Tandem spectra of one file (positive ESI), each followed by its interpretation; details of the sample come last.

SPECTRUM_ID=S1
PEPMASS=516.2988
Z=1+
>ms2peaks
(126.023,29)
(135.117,11)
(153.969,11)
(281.122,10)
(355.268,15)
(356.266,15)
(462.259,29)
(480.275,100) "C26H42NO5S+ (2 H2O lost)"
(481.276,28)
(498.286,18) "C26H44NO6S+ (H2O lost)"
ID: Composition C26H46NO7S+; not identified further. Class: Steroids and steroid derivatives. Confidence 0.99. Eluted at 5.4 min.
Ranked candidates for C26H45NO7S [M+H]+: 0.15 taurohyocholic acid, CC(CCC(=O)NCCS(=O)(=O)O)C1CCC2C3C(O)C(O)C4CC(O)CCC4(C)C3CCC12C | 0.05 CC(CCC(=O)NCCS(=O)(=O)O)C1CCC2C3(O)CCC4CC(O)CCC4(C)C3CC(O)C12C | 0.80 other

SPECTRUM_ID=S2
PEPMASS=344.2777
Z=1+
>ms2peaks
(85.028,15) "C4H5O2+"
(144.105,3)
(202.123,2)
(237.192,2)
(244.295,2)
(285.205,5) "C16H29O4+ (C3H9N lost)"
(289.180,2)
(290.105,2)
(321.780,2)
(344.278,100) "C19H38NO4+ (precursor)"
ID: Composition C19H38NO4+; not identified further. Class: Fatty Acyls. Confidence 0.97. Eluted at 7.2 min.

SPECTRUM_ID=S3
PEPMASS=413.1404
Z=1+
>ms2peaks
(98.973,2)
(120.065,4) "C4H10NO3+"
(136.060,31)
(162.039,29)
(281.098,100) "C10H13N6O4+ (C5H8O4 lost)"
(282.099,13)
(348.080,3)
(411.134,2)
(413.142,7) "C15H21N6O8+ (precursor)"
ID: Tentative: N6-Threonylcarbamoyladenosine (C15H20N6O8, [M+H]+), CC(O)C(NC(=O)Nc1ncnc2c1ncn2C1OC(CO)C(O)C1O)C(=O)O, or a close isomer. Compound class: Nucleosides, nucleotides, and analogues > Purine nucleosides. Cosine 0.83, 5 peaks. Eluted at 3.5 min.

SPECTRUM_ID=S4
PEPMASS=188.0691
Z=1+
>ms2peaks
(98.972,28)
(104.997,7)
(116.982,8)
(128.982,9)
(143.000,7)
(144.080,17) "C10H10N+ (CO2 lost)"
(146.059,67) "C9H8NO+ (C2H2O lost)"
(147.063,11)
(155.064,7)
(188.068,100) "C11H10NO2+ (precursor)"
ID: Composition C11H10NO2+; not identified further. Confidence 0.98. Eluted at 2.2 min.

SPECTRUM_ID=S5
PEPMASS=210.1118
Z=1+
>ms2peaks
(98.055,7)
(136.074,70) "C8H10NO+ (C3H6O2 lost)"
(137.076,17)
(142.040,8)
(147.101,8)
(151.077,23)
(161.031,9)
(171.116,9)
(193.084,38) "C11H13O3+ (NH3 lost)"
(210.110,100) "C11H16NO3+ (precursor)"
ID: Likely formula C11H15NO3 ([M+H]+, ion C11H16NO3+). Class: Carboxylic acids and derivatives. Confidence 0.93. Eluted at 3.4 min.
Ranked candidates for C11H15NO3 [M+H]+: 0.33 Tyrosine ethyl ester, CCOC(=O)C(N)Cc1ccc(O)cc1 | 0.67 other

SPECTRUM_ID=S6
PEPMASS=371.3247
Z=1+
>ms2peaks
(85.028,7) "C4H5O2+"
(198.036,3)
(211.206,4)
(249.732,3)
(268.262,100) "C17H34NO+ (C4H9NO2 lost)"
(269.268,13)
(269.913,3)
(311.220,3)
(327.912,3)
(371.328,23)
ID: Composition C21H43N2O3+; not identified further. Confidence 0.99. Eluted at 7.5 min.

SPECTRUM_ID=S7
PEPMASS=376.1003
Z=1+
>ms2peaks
(97.029,4) "C5H5O2+"
(119.033,3)
(136.060,100)
(137.060,4)
(376.101,62) "C12H19N5O7P+ (precursor)"
ID: Likely formula C12H18N5O7P ([M+H]+, ion C12H19N5O7P+). Class: Purine nucleotides. Confidence 0.97. Eluted at 3.1 min.
Ranked candidates for C12H18N5O7P [M+H]+: 0.26 CCOP(=O)(O)OCC1OC(n2cnc3c(N)ncnc32)C(O)C1O | 0.74 other

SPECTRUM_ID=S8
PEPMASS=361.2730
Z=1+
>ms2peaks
(93.070,17) "C7H9+"
(121.097,14)
(145.103,13)
(175.142,14)
(262.178,14)
(283.244,19)
(325.251,40) "C23H33O+ (2 H2O lost)"
(340.983,15)
(343.258,100) "C23H35O2+ (H2O lost)"
(344.268,17)
ID: Composition C23H37O3+; not identified further. Class: Steroids and steroid derivatives. Confidence 1.00. Eluted at 7.3 min.

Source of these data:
Organism: Mus musculus
Instrument: maXis
Title: CalTech murine model autism study
Repository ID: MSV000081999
